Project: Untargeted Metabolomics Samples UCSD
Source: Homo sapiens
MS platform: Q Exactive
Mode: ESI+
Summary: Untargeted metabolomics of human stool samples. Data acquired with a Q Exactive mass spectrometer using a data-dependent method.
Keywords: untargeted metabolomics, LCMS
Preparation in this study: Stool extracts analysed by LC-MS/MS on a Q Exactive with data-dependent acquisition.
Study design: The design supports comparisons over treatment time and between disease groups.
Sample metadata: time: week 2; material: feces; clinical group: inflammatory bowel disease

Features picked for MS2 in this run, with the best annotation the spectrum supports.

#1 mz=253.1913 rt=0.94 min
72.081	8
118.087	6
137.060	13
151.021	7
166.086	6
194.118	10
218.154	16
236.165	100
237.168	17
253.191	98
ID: Tentative composition C14H25N2O2+.
Peaks: 72.081 C4H10N+ (loss of C10H15NO2); 118.087 C5H12NO2+ (loss of C9H13N); 137.060 C8H9O2+ (loss of C6H16N2); 166.086 C9H12NO2+ (loss of C5H13N); 194.118 C11H16NO2+ (loss of C3H9N); 218.154 C14H20NO+ (loss of H2O + NH3); 236.165 C14H22NO2+ (loss of NH3); 253.191 precursor

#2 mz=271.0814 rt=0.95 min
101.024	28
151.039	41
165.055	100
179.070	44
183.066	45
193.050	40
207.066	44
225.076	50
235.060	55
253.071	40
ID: Best formula C12H14O7 as [M+H]+; not identified further.
Peaks: 101.024 C4H5O3+ (loss of C8H10O4); 151.039 C8H7O3+ (loss of C4H8O4); 165.055 C9H9O3+ (loss of C3H6O4); 179.070 C10H11O3+ (loss of C2H4O4); 183.066 C9H11O4+ (loss of C3H4O3); 193.050 C10H9O4+ (loss of C2H6O3); 207.066 C11H11O4+ (loss of CH2O2 + H2O); 225.076 C11H13O5+ (loss of CH2O2); 235.060 C12H11O5+ (loss of 2 H2O); 253.071 C12H13O6+ (loss of H2O)

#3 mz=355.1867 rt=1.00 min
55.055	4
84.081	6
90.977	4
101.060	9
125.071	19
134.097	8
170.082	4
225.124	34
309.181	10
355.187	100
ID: Tentative composition C17H27N2O6+.
Ranked candidates for C17H26N2O6 [M+H]+: 7% CC(C)(CO)C(O)C(=O)NCCC(=O)NCCc1ccc(O)c(O)c1; 3% CC(C)CC1C(=O)N2CCCC2C2(O)OC(C(=O)O)(C(C)C)C(=O)N12; 90% something else
Peaks: 55.055 C4H7+; 84.081 C5H10N+; 101.060 C5H9O2+; 125.071 C6H9N2O+; 134.097 C9H12N+; 170.082 C8H12NO3+ (loss of C9H15NO3); 225.124 C11H17N2O3+ (loss of C6H10O3); 309.181 C16H25N2O4+ (loss of CH2O2); 355.187 precursor

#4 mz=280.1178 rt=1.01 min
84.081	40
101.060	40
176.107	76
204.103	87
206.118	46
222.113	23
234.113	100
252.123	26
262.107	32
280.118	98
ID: Tentative composition C14H18NO5+.
Peaks: 84.081 C5H10N+ (loss of C9H8O5); 101.060 C5H9O2+ (loss of C9H9NO3); 176.107 C11H14NO+ (loss of C3H4O4); 204.103 C12H14NO2+ (loss of C2H4O3); 206.118 C12H16NO2+ (loss of C2H2O3); 222.113 C12H16NO3+ (loss of C2H2O2); 234.113 C13H16NO3+ (loss of CH2O2); 252.123 C13H18NO4+ (loss of CO); 262.107 C14H16NO4+ (loss of H2O); 280.118 precursor

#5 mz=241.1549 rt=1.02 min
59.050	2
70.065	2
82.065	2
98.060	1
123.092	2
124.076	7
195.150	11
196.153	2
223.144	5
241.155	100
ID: Ion C12H21N2O3+, likely [M+H]+ of C12H20N2O3; structure open.
Peaks: 59.050 C3H7O+ (loss of C9H14N2O2); 70.065 C4H8N+ (loss of C8H13NO3); 82.065 C5H8N+ (loss of C7H13NO3); 98.060 C5H8NO+ (loss of C7H13NO2); 123.092 C7H11N2+ (loss of C5H10O3); 124.076 C7H10NO+ (loss of C5H11NO2); 195.150 C11H19N2O+ (loss of CH2O2); 223.144 C12H19N2O2+ (loss of H2O); 241.155 precursor

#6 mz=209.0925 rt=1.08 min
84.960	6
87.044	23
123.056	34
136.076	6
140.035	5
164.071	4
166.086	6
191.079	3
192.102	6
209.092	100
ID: The ion is C10H13N2O3+.
Ranked candidates for C10H13N2O3 [M]+: 30% 4-(3-carbamoylpyridin-1-ium-1-yl)butanoic acid, NC(=O)c1ccc[n+](CCCC(=O)O)c1; 70% something else
Peaks: 87.044 C4H7O2+ (loss of C6H6N2O); 123.056 C6H7N2O+ (loss of C4H6O2); 136.076 C8H10NO+ (loss of C2H3NO2); 140.035 C6H6NO3+ (loss of C4H7N); 164.071 C9H10NO2+ (loss of CH3NO); 166.086 C9H12NO2+ (loss of HNCO); 209.092 precursor

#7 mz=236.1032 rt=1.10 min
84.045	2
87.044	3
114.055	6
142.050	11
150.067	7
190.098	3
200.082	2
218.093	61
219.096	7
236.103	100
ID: Ion C11H14N3O3+, likely [M+H]+ of C11H13N3O3; structure open. Class: Carboxylic acids and derivatives.
Ranked candidates for C11H13N3O3 [M+H]+: 49% 4-[(2-oxo-1,3-dihydrobenzimidazol-5-yl)amino]butanoic acid, O=C(O)CCCNc1ccc2[nH]c(=O)[nH]c2c1; 51% something else
Peaks: 87.044 C4H7O2+ (loss of C7H7N3O); 114.055 C5H8NO2+ (loss of C6H6N2O); 142.050 C6H8NO3+ (loss of C5H6N2); 150.067 C7H8N3O+ (loss of C4H6O2); 190.098 C10H12N3O+ (loss of CH2O2); 218.093 C11H12N3O2+ (loss of H2O); 236.103 precursor

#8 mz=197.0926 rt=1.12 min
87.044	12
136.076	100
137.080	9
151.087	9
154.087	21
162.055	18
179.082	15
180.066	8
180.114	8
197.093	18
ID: The ion is C9H13N2O3+.
Peaks: 87.044 C4H7O2+ (loss of C5H6N2O); 136.076 C8H10NO+ (loss of CH3NO2); 151.087 C8H11N2O+ (loss of CH2O2); 154.087 C8H12NO2+ (loss of HNCO); 162.055 C9H8NO2+ (loss of H2O + NH3); 179.082 C9H11N2O2+ (loss of H2O); 180.066 C9H10NO3+ (loss of NH3); 197.093 precursor

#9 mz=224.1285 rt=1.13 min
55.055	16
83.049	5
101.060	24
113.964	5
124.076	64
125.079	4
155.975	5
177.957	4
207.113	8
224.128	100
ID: The ion is C12H18NO3+. Class: Pyridines and derivatives.
Peaks: 55.055 C4H7+ (loss of C8H11NO3); 83.049 C5H7O+ (loss of C7H11NO2); 101.060 C5H9O2+ (loss of C7H9NO); 124.076 C7H10NO+ (loss of C5H8O2); 224.128 precursor

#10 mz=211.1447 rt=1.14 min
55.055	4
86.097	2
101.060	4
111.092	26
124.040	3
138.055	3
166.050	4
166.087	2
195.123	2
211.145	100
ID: The ion is C11H19N2O2+.
Peaks: 55.055 C4H7+ (loss of C7H12N2O2); 86.097 C5H12N+ (loss of C6H7NO2); 101.060 C5H9O2+ (loss of C6H10N2); 111.092 C6H11N2+ (loss of C5H8O2); 124.040 C6H6NO2+ (loss of C5H13N); 138.055 C7H8NO2+ (loss of C4H11N); 166.087 C9H12NO2+ (loss of C2H7N); 211.145 precursor

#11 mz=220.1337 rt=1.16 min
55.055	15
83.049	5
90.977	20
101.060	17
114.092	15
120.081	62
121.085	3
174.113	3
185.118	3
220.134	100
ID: The ion is C13H18NO2+.
Peaks: 55.055 C4H7+ (loss of C9H11NO2); 83.049 C5H7O+ (loss of C8H11NO); 101.060 C5H9O2+ (loss of C8H9N); 114.092 C6H12NO+ (loss of C7H6O); 120.081 C8H10N+ (loss of C5H8O2); 220.134 precursor

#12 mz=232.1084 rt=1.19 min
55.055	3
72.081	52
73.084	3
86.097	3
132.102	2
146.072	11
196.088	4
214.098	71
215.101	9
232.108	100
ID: Ion C12H14N3O2+, likely [M+H]+ of C12H13N3O2; structure open.
Peaks: 72.081 C4H10N+ (loss of C8H4N2O2); 146.072 C8H8N3+ (loss of C4H6O2); 196.088 C12H10N3+ (loss of 2 H2O); 214.098 C12H12N3O+ (loss of H2O); 232.108 precursor

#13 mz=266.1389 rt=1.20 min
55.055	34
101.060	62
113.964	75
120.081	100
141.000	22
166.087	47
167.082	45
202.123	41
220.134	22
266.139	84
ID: The ion is C14H20NO4+. Class: Carboxylic acids and derivatives.
Peaks: 55.055 C4H7+; 101.060 C5H9O2+ (loss of C9H11NO2); 120.081 C8H10N+ (loss of C6H10O4); 166.087 C9H12NO2+ (loss of C5H8O2); 202.123 C13H16NO+ (loss of CH2O2 + H2O); 220.134 C13H18NO2+ (loss of CH2O2); 266.139 precursor

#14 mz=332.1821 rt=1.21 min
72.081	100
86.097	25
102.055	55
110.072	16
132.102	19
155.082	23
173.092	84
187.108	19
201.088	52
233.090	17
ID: Ion C14H26N3O6+, likely [M+H]+ of C14H25N3O6; structure open.
Peaks: 72.081 C4H10N+; 86.097 C5H12N+; 102.055 C4H8NO2+; 110.072 C5H8N3+; 132.102 C6H14NO2+; 155.082 C7H11N2O2+ (loss of C7H15NO4); 173.092 C7H13N2O3+ (loss of C7H13NO3); 187.108 C8H15N2O3+ (loss of C6H11NO3); 201.088 C8H13N2O4+ (loss of C6H13NO2)

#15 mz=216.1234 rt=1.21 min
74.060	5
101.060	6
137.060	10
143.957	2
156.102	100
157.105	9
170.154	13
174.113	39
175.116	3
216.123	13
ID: The ion is C10H18NO4+.
Peaks: 74.060 C3H8NO+ (loss of C7H10O3); 101.060 C5H9O2+ (loss of C5H9NO2); 137.060 C8H9O2+ (loss of C2H9NO2); 156.102 C8H14NO2+ (loss of C2H4O2); 174.113 C8H16NO3+ (loss of C2H2O); 216.123 precursor

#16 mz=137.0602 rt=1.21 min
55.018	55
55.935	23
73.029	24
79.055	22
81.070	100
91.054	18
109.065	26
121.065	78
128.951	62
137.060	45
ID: The ion is C8H9O2+.
Ranked candidates: 22% hexahydrophthalic anhydride, O=C1OC(=O)C2CCCCC12 as [M+H-H2O]+; 4% Phenylacetic acid, O=C(O)Cc1ccccc1 as [M+H]+; 74% something else
Peaks: 55.018 C3H3O+ (loss of C5H6O); 73.029 C3H5O2+ (loss of C5H4); 79.055 C6H7+ (loss of C2H2O2); 81.070 C6H9+ (loss of C2O2); 91.054 C7H7+ (loss of CH2O2); 109.065 C7H9O+ (loss of CO); 137.060 precursor

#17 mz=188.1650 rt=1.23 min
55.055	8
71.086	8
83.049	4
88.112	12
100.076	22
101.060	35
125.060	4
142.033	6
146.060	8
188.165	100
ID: Ion C10H22NO2+, likely [M+H]+ of C10H21NO2; structure open.
Ranked candidates for C10H21NO2 [M+H]+: 5% 5-(pentan-2-ylamino)pentanoic acid, CCCC(C)NCCCCC(=O)O; 5% 3-methyl-2-(pentan-2-ylamino)butanoic acid, CCCC(C)NC(C(=O)O)C(C)C; 90% something else
Peaks: 55.055 C4H7+ (loss of C6H15NO2); 71.086 C5H11+ (loss of C5H11NO2); 83.049 C5H7O+ (loss of C5H15NO); 88.112 C5H14N+ (loss of C5H8O2); 100.076 C5H10NO+ (loss of C5H12O); 101.060 C5H9O2+ (loss of C5H13N); 188.165 precursor

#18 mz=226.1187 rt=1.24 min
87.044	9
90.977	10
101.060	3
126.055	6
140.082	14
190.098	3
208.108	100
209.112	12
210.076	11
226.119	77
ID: Ion C10H16N3O3+, likely [M+H]+ of C10H15N3O3; structure open.
Ranked candidates for C10H15N3O3 [M+H]+: 7% O=C(O)CCCn1nc2n(c1=O)CCCC2; 7% 4-[(4-methoxy-6-methylpyrimidin-2-yl)amino]butanoic acid, COc1cc(C)nc(NCCCC(=O)O)n1; 86% something else
Peaks: 87.044 C4H7O2+ (loss of C6H9N3O); 126.055 C6H8NO2+ (loss of C4H8N2O); 140.082 C6H10N3O+ (loss of C4H6O2); 208.108 C10H14N3O2+ (loss of H2O); 226.119 precursor

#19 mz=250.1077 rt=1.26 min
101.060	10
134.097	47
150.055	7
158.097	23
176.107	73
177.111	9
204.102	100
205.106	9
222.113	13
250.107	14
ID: The ion is C13H16NO4+.
Peaks: 101.060 C5H9O2+ (loss of C8H7NO2); 134.097 C9H12N+ (loss of C4H4O4); 150.055 C8H8NO2+ (loss of C5H8O2); 158.097 C11H12N+ (loss of C2H4O4); 176.107 C11H14NO+ (loss of C2H2O3); 204.102 C12H14NO2+ (loss of CH2O2); 222.113 C12H16NO3+ (loss of CO); 250.107 precursor

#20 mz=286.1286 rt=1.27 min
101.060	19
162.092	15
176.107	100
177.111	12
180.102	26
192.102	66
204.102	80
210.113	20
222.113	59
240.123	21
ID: Ion C13H20NO6+, likely [M+H]+ of C13H19NO6; structure open.
Peaks: 101.060 C5H9O2+ (loss of C8H11NO4); 162.092 C10H12NO+ (loss of C3H8O5); 176.107 C11H14NO+ (loss of C2H6O5); 180.102 C10H14NO2+ (loss of C3H6O4); 192.102 C11H14NO2+ (loss of C2H6O4); 204.102 C12H14NO2+ (loss of CH6O4); 210.113 C11H16NO3+ (loss of C2H4O3); 222.113 C12H16NO3+ (loss of CH2O2 + H2O); 240.123 C12H18NO4+ (loss of CH2O2)

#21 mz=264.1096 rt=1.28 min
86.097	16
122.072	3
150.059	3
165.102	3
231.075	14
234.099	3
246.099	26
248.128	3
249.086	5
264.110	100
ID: Formula only (level 4): C11H13N5O3, [M+H]+.
Peaks: 122.072 C6H8N3+ (loss of C5H6N2O3); 165.102 C9H13N2O+ (loss of C2HN3O2); 231.075 C10H9N5O2+•; 234.099 C10H12N5O2+ (loss of CH2O); 246.099 C11H12N5O2+ (loss of H2O); 249.086 C10H11N5O3+•; 264.110 precursor

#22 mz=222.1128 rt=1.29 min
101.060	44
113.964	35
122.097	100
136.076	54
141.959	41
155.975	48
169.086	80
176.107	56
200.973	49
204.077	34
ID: The ion is C12H16NO3+.
Peaks: 101.060 C5H9O2+ (loss of C7H7NO); 122.097 C8H12N+ (loss of C4H4O3); 136.076 C8H10NO+ (loss of C4H6O2); 169.086 C9H13O3+ (loss of C3H3N); 176.107 C11H14NO+ (loss of CH2O2)

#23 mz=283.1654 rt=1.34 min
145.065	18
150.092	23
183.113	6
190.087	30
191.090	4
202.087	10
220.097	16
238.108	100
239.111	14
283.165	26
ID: The ion is C14H23N2O4+.
Peaks: 145.065 C10H9O+ (loss of C4H14N2O3); 150.092 C9H12NO+ (loss of C5H11NO3); 183.113 C9H15N2O2+ (loss of C5H8O2); 190.087 C11H12NO2+ (loss of C3H11NO2); 202.087 C12H12NO2+ (loss of C2H11NO2); 220.097 C12H14NO3+ (loss of C2H9NO); 238.108 C12H16NO4+ (loss of C2H7N); 283.165 precursor

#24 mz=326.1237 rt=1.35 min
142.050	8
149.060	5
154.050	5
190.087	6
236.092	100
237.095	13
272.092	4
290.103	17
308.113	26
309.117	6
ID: The ion is C15H20NO7+.
Peaks: 142.050 C6H8NO3+ (loss of C9H12O4); 149.060 C9H9O2+ (loss of C6H11NO5); 154.050 C7H8NO3+ (loss of C8H12O4); 190.087 C11H12NO2+ (loss of C4H8O5); 236.092 C12H14NO4+ (loss of C3H6O3); 272.092 C15H14NO4+ (loss of 3 H2O); 290.103 C15H16NO5+ (loss of 2 H2O); 308.113 C15H18NO6+ (loss of H2O)

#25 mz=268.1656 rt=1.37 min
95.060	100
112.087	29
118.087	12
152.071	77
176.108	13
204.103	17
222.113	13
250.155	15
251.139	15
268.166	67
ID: Ion C13H22N3O3+, likely [M+H]+ of C13H21N3O3; structure open. Class: Fatty Acyls.
Ranked candidates for C13H21N3O3 [M+H]+: 16% O=C(O)CCCCCCC(=O)NCCc1cnc[nH]1 (in silico); 84% something else
Peaks: 95.060 C5H7N2+ (loss of C8H15NO3); 112.087 C5H10N3+ (loss of C8H12O3); 118.087 C5H12NO2+ (loss of C8H10N2O); 152.071 C8H10NO2+ (loss of C5H12N2O); 176.108 C11H14NO+ (loss of C2H8N2O2); 204.103 C12H14NO2+ (loss of CH8N2O); 222.113 C12H16NO3+ (loss of CH6N2); 250.155 C13H20N3O2+ (loss of H2O); 251.139 C13H19N2O3+ (loss of NH3); 268.166 precursor

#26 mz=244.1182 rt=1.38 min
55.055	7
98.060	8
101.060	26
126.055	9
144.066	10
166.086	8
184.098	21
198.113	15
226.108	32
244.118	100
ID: The ion is C11H18NO5+.
Peaks: 55.055 C4H7+ (loss of C7H11NO5); 98.060 C5H8NO+ (loss of C6H10O4); 101.060 C5H9O2+ (loss of C6H9NO3); 126.055 C6H8NO2+ (loss of C5H10O3); 144.066 C6H10NO3+ (loss of C5H8O2); 166.086 C9H12NO2+ (loss of C2H6O3); 184.098 C9H14NO3+ (loss of C2H4O2); 198.113 C10H16NO3+ (loss of CH2O2); 226.108 C11H16NO4+ (loss of H2O); 244.118 precursor

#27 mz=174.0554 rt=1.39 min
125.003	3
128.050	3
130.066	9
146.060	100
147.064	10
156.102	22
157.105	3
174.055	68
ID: Ion C10H8NO2+, likely [M+H]+ of C10H7NO2; structure open.
Ranked candidates for C10H7NO2 [M+H]+: 42% 2-quinolinecarboxylic acid, O=C(O)c1ccc2ccccc2n1; 58% something else
Peaks: 130.066 C9H8N+ (loss of CO2); 146.060 C9H8NO+ (loss of CO); 174.055 precursor

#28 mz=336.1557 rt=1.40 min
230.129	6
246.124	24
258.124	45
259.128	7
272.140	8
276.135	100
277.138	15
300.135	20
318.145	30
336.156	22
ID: Ion C16H22N3O5+, likely [M+H]+ of C16H21N3O5; structure open.
Peaks: 230.129 C13H16N3O+ (loss of C3H6O4); 246.124 C13H16N3O2+ (loss of C3H6O3); 258.124 C14H16N3O2+ (loss of C2H6O3); 272.140 C15H18N3O2+ (loss of CH2O2 + H2O); 276.135 C14H18N3O3+ (loss of C2H4O2); 300.135 C16H18N3O3+ (loss of 2 H2O); 318.145 C16H20N3O4+ (loss of H2O); 336.156 precursor

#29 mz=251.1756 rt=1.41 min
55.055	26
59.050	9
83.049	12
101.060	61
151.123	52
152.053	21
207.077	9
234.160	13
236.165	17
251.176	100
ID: The ion is C14H23N2O2+.
Peaks: 55.055 C4H7+ (loss of C10H16N2O2); 59.050 C3H7O+ (loss of C11H16N2O); 83.049 C5H7O+ (loss of C9H16N2O); 101.060 C5H9O2+ (loss of C9H14N2); 151.123 C9H15N2+ (loss of C5H8O2); 251.176 precursor

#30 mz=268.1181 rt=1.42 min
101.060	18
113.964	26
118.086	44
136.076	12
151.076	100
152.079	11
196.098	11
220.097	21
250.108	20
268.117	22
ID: Ion C13H18NO5+, likely [M+H]+ of C13H17NO5; structure open.
Peaks: 101.060 C5H9O2+ (loss of C8H9NO3); 118.086 C5H12NO2+ (loss of C8H6O3); 136.076 C8H10NO+ (loss of C5H8O4); 151.076 C9H11O2+ (loss of C4H7NO3); 196.098 C10H14NO3+ (loss of C3H4O2); 220.097 C12H14NO3+ (loss of CH4O2); 250.108 C13H16NO4+ (loss of H2O); 268.117 precursor

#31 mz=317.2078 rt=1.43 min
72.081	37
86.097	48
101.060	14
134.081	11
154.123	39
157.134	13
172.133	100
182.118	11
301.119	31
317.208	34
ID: Ion C15H29N2O5+, likely [M+H]+ of C15H28N2O5; structure open. Class: Carboxylic acids and derivatives.
Ranked candidates for C15H28N2O5 [M+H]+: 12% CCC(O)CC(=O)NC(C(=O)NC(C(=O)O)C(C)C)C(C)C (in silico); 88% something else
Peaks: 72.081 C4H10N+; 86.097 C5H12N+; 101.060 C5H9O2+; 134.081 C5H12NO3+ (loss of C10H17NO2); 154.123 C9H16NO+ (loss of C6H13NO4); 157.134 C8H17N2O+ (loss of C7H12O4); 172.133 C9H18NO2+ (loss of C6H11NO3); 182.118 C10H16NO2+ (loss of C5H13NO3); 317.208 precursor

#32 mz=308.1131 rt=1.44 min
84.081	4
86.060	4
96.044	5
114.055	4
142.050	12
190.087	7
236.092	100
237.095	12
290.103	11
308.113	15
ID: The ion is C15H18NO6+.
Peaks: 96.044 C5H6NO+; 142.050 C6H8NO3+ (loss of C9H10O3); 190.087 C11H12NO2+ (loss of C4H6O4); 236.092 C12H14NO4+ (loss of C3H4O2); 290.103 C15H16NO5+ (loss of H2O); 308.113 precursor

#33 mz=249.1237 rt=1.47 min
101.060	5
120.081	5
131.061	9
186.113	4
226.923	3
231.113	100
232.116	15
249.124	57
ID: Tentative composition C13H17N2O3+.
Peaks: 101.060 C5H9O2+ (loss of C8H8N2O); 120.081 C8H10N+ (loss of C5H7NO3); 131.061 C8H7N2+ (loss of C5H10O3); 231.113 C13H15N2O2+ (loss of H2O); 249.124 precursor

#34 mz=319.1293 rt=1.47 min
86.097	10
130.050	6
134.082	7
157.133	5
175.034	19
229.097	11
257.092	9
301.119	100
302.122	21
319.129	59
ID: Tentative composition C16H19N2O5+.
Ranked candidates for C16H18N2O5 [M+H]+: 6% OCc1cc2c([nH]c3ccccc32)c(C(O)C(O)C(O)CO)n1; 5% 1-(1H-perimidin-2-yl)pentane-1,2,3,4,5-pentol, OCC(O)C(O)C(O)C(O)C1=Nc2cccc3cccc(c23)N1; 89% something else
Peaks: 86.097 C5H12N+; 130.050 C5H8NO3+ (loss of C11H11NO2); 134.082 C5H12NO3+ (loss of C11H7NO2); 175.034 C5H7N2O5+ (loss of C11H12); 229.097 C13H13N2O2+ (loss of C3H6O3); 257.092 C14H13N2O3+ (loss of C2H6O2); 301.119 C16H17N2O4+ (loss of H2O); 319.129 precursor

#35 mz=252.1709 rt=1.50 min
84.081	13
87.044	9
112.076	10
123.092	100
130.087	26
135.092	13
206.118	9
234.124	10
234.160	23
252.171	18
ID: The ion is C13H22N3O2+.
Peaks: 84.081 C5H10N+ (loss of C8H12N2O2); 87.044 C4H7O2+ (loss of C9H15N3); 112.076 C6H10NO+ (loss of C7H12N2O); 123.092 C7H11N2+ (loss of C6H11NO2); 130.087 C6H12NO2+ (loss of C7H10N2); 135.092 C8H11N2+ (loss of C5H11NO2); 206.118 C12H16NO2+ (loss of CH6N2); 234.160 C13H20N3O+ (loss of H2O); 252.171 precursor

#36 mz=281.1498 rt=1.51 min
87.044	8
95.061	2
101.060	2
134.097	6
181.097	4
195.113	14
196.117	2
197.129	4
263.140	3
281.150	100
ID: Tentative composition C14H21N2O4+.
Peaks: 87.044 C4H7O2+ (loss of C10H14N2O2); 95.061 C5H7N2+ (loss of C9H14O4); 101.060 C5H9O2+ (loss of C9H12N2O2); 134.097 C9H12N+ (loss of C5H9NO4); 181.097 C9H13N2O2+ (loss of C5H8O2); 195.113 C10H15N2O2+ (loss of C4H6O2); 197.129 C10H17N2O2+ (loss of C4H4O2); 263.140 C14H19N2O3+ (loss of H2O); 281.150 precursor

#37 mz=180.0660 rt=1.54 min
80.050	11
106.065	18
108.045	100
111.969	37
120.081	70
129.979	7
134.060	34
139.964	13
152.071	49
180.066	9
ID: The ion is C9H10NO3+.
Ranked candidates: 12% 2-[2-formyl-5-(hydroxymethyl)pyrrol-1-yl]propanoic acid, CC(C(=O)O)n1c(C=O)ccc1CO as [M+H-H2O]+ (in silico); 8% CC1C(=O)OCc2ccc(C=O)n21 as [M+H]+; 80% something else
Peaks: 80.050 C5H6N+ (loss of C4H4O3); 106.065 C7H8N+ (loss of C2H2O3); 108.045 C6H6NO+ (loss of C3H4O2); 134.060 C8H8NO+ (loss of CH2O2); 152.071 C8H10NO2+ (loss of CO); 180.066 precursor

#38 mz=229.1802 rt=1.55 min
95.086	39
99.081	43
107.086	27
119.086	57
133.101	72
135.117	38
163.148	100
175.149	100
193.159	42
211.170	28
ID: Level 4: C13H25O3+.
Peaks: 95.086 C7H11+ (loss of C6H14O3); 99.081 C6H11O+ (loss of C7H14O2); 107.086 C8H11+ (loss of C5H14O3); 119.086 C9H11+ (loss of C4H14O3); 133.101 C10H13+ (loss of C3H12O3); 135.117 C10H15+ (loss of C3H10O3); 163.148 C12H19+ (loss of CH6O3); 175.149 C13H19+ (loss of 3 H2O); 193.159 C13H21O+ (loss of 2 H2O); 211.170 C13H23O2+ (loss of H2O)
